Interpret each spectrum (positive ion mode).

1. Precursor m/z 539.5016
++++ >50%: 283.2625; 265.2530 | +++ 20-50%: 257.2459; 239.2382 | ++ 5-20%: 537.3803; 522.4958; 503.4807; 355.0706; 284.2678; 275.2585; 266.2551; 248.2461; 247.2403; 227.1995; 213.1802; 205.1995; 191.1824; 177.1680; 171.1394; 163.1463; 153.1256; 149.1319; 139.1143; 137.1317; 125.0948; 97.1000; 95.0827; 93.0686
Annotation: Ion formula C34H67O4+; adduct and structure open. Confidence 1.00. RT 7.8 min.
Peaks:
- m/z 93.0686 C7H9+
- m/z 97.1000 C7H13+
- m/z 125.0948 C8H13O+
- m/z 137.1317 C10H17+
- m/z 149.1319 C11H17+
- m/z 171.1394 C10H19O2+
- m/z 227.1995 C14H27O2+
- m/z 239.2382 C16H31O+
- m/z 247.2403 C18H31+
- m/z 257.2459 C16H33O2+
- m/z 265.2530 C18H33O+
- m/z 275.2585 C16H35O3+
- m/z 283.2625 C18H35O2+
- m/z 503.4807 C34H63O2+

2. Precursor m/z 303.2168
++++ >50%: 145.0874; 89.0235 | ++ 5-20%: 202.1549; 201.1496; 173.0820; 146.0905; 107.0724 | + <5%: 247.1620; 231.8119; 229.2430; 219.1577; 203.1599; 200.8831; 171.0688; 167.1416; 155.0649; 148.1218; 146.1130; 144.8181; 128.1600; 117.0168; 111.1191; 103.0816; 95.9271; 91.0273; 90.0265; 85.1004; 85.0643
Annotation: Likely formula C16H30O5 ([M+H]+, ion C16H31O5+). Class: Fatty Acyls. Confidence 0.95. RT 6.9 min.
Chance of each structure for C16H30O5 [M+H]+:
- dibutyl 2-butoxybutanedioate, CCCCOC(=O)CC(OCCCC)C(=O)OCCCC 50%
- bis(2-methylpropyl) 2-(2-methylpropoxy)butanedioate, CC(C)COC(=O)CC(OCC(C)C)C(=O)OCC(C)C 15%
- something else 35%
Peaks:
- m/z 85.1004 C6H13+
- m/z 89.0235 C3H5O3+
- m/z 145.0874 C7H13O3+
- m/z 173.0820 C8H13O4+
- m/z 201.1496 C11H21O3+

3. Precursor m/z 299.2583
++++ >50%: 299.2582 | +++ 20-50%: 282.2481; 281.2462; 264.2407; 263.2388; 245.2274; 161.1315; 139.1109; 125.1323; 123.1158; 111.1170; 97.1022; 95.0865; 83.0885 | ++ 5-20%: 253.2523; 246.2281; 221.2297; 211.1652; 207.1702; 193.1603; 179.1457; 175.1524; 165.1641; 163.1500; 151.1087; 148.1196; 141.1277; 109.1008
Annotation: Ion formula C18H35O3+; adduct and structure open. Confidence 1.00. RT 6.9 min.
Peaks:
- m/z 95.0865 C7H11+
- m/z 97.1022 C7H13+
- m/z 109.1008 C8H13+
- m/z 111.1170 C8H15+
- m/z 123.1158 C9H15+
- m/z 125.1323 C9H17+
- m/z 139.1109 C9H15O+
- m/z 141.1277 C9H17O+
- m/z 161.1315 C12H17+
- m/z 165.1641 C12H21+
- m/z 245.2274 C18H29+
- m/z 253.2523 C17H33O+
- m/z 263.2388 C18H31O+
- m/z 281.2462 C18H33O2+
- m/z 299.2582 C18H35O3+ precursor

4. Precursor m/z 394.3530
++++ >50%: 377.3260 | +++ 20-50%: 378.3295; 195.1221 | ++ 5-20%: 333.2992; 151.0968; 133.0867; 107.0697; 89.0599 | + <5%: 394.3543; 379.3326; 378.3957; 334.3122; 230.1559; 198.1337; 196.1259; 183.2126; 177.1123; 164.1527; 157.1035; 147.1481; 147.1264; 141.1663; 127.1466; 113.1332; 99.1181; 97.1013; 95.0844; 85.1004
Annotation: Likely formula C21H44O5 ([M+NH4]+, ion C21H48NO5+). Confidence 0.97. RT 6.8 min.
Chance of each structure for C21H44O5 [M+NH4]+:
- 2-[2-[2-(2-tridecoxyethoxy)ethoxy]ethoxy]ethanol, CCCCCCCCCCCCCOCCOCCOCCOCCO 24%
- 2-[2-[2-[2-(11-methyldodecoxy)ethoxy]ethoxy]ethoxy]ethanol, CC(C)CCCCCCCCCCOCCOCCOCCOCCO 10%
- CCCCCCCCCC(C)CCOCCOCCOCCOCCO (in silico) 3%
- something else 63%
Peaks:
- m/z 85.1004 C6H13+
- m/z 107.0697 C4H11O3+
- m/z 151.0968 C6H15O4+
- m/z 195.1221 C8H19O5+
- m/z 333.2992 C19H41O4+
- m/z 377.3260 C21H45O5+
- m/z 394.3543 C21H48NO5+ precursor

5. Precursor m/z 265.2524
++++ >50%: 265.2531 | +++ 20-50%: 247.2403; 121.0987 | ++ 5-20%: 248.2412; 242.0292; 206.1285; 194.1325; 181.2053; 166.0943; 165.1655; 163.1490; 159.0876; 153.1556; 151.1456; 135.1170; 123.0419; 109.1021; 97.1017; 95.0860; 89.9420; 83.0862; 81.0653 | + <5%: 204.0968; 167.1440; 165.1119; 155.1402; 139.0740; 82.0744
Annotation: Ion formula C18H33O+; adduct and structure open. Confidence 1.00. RT 7.9 min.
Peaks:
- m/z 83.0862 C6H11+
- m/z 95.0860 C7H11+
- m/z 97.1017 C7H13+
- m/z 109.1021 C8H13+
- m/z 135.1170 C10H15+
- m/z 163.1490 C12H19+
- m/z 167.1440 C11H19O+
- m/z 247.2403 C18H31+
- m/z 265.2531 C18H33O+ precursor

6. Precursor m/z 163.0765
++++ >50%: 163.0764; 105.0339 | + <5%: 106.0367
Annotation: Ion formula C10H11O2+; adduct and structure open. Confidence 1.00. RT 6.2 min.
Chance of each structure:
- Allyl benzoate, C=CCOC(=O)c1ccccc1 as [M+H]+ 30%
- Benzoylacetone, CC(=O)CC(=O)c1ccccc1 as [M+H]+ 11%
- 3-hydroxypropyl benzoate, O=C(OCCCO)c1ccccc1 as [M+H-H2O]+ 6%
- something else 53%
Peaks:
- m/z 105.0339 C7H5O+
- m/z 163.0764 C10H11O2+ precursor

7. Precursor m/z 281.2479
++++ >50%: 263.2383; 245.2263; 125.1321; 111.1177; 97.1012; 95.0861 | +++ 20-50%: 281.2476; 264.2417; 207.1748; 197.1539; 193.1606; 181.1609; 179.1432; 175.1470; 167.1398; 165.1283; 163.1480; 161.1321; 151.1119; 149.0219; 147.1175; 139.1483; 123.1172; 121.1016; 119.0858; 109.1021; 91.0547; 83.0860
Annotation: Ion formula C18H33O2+; adduct and structure open. Class: Fatty Acyls. Confidence 1.00. RT 6.4 min.
Peaks:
- m/z 83.0860 C6H11+
- m/z 91.0547 C7H7+
- m/z 95.0861 C7H11+
- m/z 97.1012 C7H13+
- m/z 109.1021 C8H13+
- m/z 111.1177 C8H15+
- m/z 119.0858 C9H11+
- m/z 121.1016 C9H13+
- m/z 123.1172 C9H15+
- m/z 125.1321 C9H17+
- m/z 139.1483 C10H19+
- m/z 147.1175 C11H15+
- m/z 151.1119 C10H15O+
- m/z 163.1480 C12H19+
- m/z 165.1283 C11H17O+
- m/z 179.1432 C12H19O+
- m/z 193.1606 C13H21O+
- m/z 197.1539 C12H21O2+
- m/z 207.1748 C14H23O+
- m/z 245.2263 C18H29+
- m/z 263.2383 C18H31O+
- m/z 281.2476 C18H33O2+ precursor

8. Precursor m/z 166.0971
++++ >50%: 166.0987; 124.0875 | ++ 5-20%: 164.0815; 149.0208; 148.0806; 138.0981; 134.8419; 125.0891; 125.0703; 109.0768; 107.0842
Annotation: Likely formula C8H11N3O ([M+H]+, ion C8H12N3O+). Confidence 0.95. RT 8.7 min.
Chance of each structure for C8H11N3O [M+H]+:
- N-(4,6-dimethylpyrimidin-2-yl)acetamide, CC(=O)Nc1nc(C)cc(C)n1 5%
- N-(2,5-dimethylpyrimidin-4-yl)acetamide, CC(=O)Nc1nc(C)ncc1C (in silico) 5%
- something else 90%
Peaks:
- m/z 109.0768 C6H9N2+
- m/z 124.0875 C6H10N3+
- m/z 125.0703 C6H9N2O+
- m/z 166.0987 C8H12N3O+ precursor

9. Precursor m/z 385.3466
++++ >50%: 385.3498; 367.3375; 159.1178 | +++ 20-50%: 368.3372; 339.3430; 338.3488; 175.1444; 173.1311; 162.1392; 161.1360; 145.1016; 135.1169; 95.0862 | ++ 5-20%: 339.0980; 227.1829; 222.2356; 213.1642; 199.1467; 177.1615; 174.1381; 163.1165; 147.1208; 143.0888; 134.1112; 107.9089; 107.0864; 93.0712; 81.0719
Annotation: Ion formula C27H45O+; adduct and structure open. Confidence 0.99. RT 8.1 min.
Chance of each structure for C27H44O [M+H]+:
- Occelasterol, CCC(C)C=CC(C)C1CCC2C3CC=C4CC(O)CCC4(C)C3CCC12C 6%
- 9(10-6)abeo-5(10),7-cholestadien-3-ol, CC1=C(C2C=C3C2CCC2(C)C3CCC2C(C)CCCC(C)C)CC(O)CC1 5%
- something else 89%
Peaks:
- m/z 93.0712 C7H9+
- m/z 95.0862 C7H11+
- m/z 107.0864 C8H11+
- m/z 135.1169 C10H15+
- m/z 145.1016 C11H13+
- m/z 159.1178 C12H15+
- m/z 173.1311 C13H17+
- m/z 199.1467 C15H19+
- m/z 213.1642 C16H21+
- m/z 367.3375 C27H43+
- m/z 385.3498 C27H45O+ precursor

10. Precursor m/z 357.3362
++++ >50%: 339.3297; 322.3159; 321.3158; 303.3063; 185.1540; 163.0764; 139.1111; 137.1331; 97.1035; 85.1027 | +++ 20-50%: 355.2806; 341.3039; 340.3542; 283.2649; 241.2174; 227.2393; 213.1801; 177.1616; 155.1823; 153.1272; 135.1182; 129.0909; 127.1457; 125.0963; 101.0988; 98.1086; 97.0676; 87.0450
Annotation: Likely formula C22H44O3 ([M+H]+, ion C22H45O3+). Confidence 0.94. RT 7.8 min.
Chance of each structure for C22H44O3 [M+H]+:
- 9-hydroxydocosanoic acid, CCCCCCCCCCCCCC(O)CCCCCCCC(=O)O 13%
- 12-hydroxydocosanoic acid, CCCCCCCCCCC(O)CCCCCCCCCCC(=O)O (in silico) 5%
- 14-hydroxydocosanoic acid, CCCCCCCCC(O)CCCCCCCCCCCCC(=O)O 5%
- something else 77%
Peaks:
- m/z 85.1027 C6H13+
- m/z 87.0450 C4H7O2+
- m/z 125.0963 C8H13O+
- m/z 129.0909 C7H13O2+
- m/z 135.1182 C10H15+
- m/z 137.1331 C10H17+
- m/z 139.1111 C9H15O+
- m/z 153.1272 C10H17O+
- m/z 185.1540 C11H21O2+
- m/z 227.2393 C15H31O+
- m/z 241.2174 C15H29O2+
- m/z 283.2649 C18H35O2+
- m/z 303.3063 C22H39+
- m/z 321.3158 C22H41O+
- m/z 341.3039 C21H41O3+

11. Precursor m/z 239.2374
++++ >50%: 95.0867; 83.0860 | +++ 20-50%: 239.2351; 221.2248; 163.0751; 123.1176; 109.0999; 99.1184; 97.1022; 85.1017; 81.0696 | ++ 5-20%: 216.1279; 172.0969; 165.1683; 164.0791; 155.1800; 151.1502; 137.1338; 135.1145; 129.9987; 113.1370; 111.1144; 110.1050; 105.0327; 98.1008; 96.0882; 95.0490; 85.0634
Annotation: Ion formula C16H31O+; adduct and structure open. Class: Fatty Acyls. Confidence 1.00. RT 7.7 min.
Peaks:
- m/z 81.0696 C6H9+
- m/z 83.0860 C6H11+
- m/z 85.0634 C5H9O+
- m/z 85.1017 C6H13+
- m/z 95.0867 C7H11+
- m/z 97.1022 C7H13+
- m/z 99.1184 C7H15+
- m/z 109.0999 C8H13+
- m/z 123.1176 C9H15+
- m/z 137.1338 C10H17+
- m/z 155.1800 C11H23+
- m/z 221.2248 C16H29+
- m/z 239.2351 C16H31O+ precursor

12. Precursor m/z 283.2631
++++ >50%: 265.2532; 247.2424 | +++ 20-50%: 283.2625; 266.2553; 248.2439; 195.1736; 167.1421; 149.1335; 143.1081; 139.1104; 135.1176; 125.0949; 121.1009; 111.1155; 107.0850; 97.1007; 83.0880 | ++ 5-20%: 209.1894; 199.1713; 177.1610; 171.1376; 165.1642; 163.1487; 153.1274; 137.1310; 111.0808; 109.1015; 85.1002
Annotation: Ion formula C18H35O2+; adduct and structure open. Confidence 1.00. RT 7.8 min.
Peaks:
- m/z 85.1002 C6H13+
- m/z 97.1007 C7H13+
- m/z 107.0850 C8H11+
- m/z 109.1015 C8H13+
- m/z 111.0808 C7H11O+
- m/z 111.1155 C8H15+
- m/z 121.1009 C9H13+
- m/z 125.0949 C8H13O+
- m/z 135.1176 C10H15+
- m/z 139.1104 C9H15O+
- m/z 143.1081 C8H15O2+
- m/z 149.1335 C11H17+
- m/z 153.1274 C10H17O+
- m/z 165.1642 C12H21+
- m/z 167.1421 C11H19O+
- m/z 171.1376 C10H19O2+
- m/z 195.1736 C13H23O+
- m/z 199.1713 C12H23O2+
- m/z 209.1894 C14H25O+
- m/z 247.2424 C18H31+
- m/z 265.2532 C18H33O+
- m/z 283.2625 C18H35O2+ precursor

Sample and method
Species: Homo sapiens
Instrument: maXis (Bruker Daltonics maXis series)
Preparation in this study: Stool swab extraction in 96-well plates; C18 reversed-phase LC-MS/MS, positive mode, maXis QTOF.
Run details: material: human stool
Data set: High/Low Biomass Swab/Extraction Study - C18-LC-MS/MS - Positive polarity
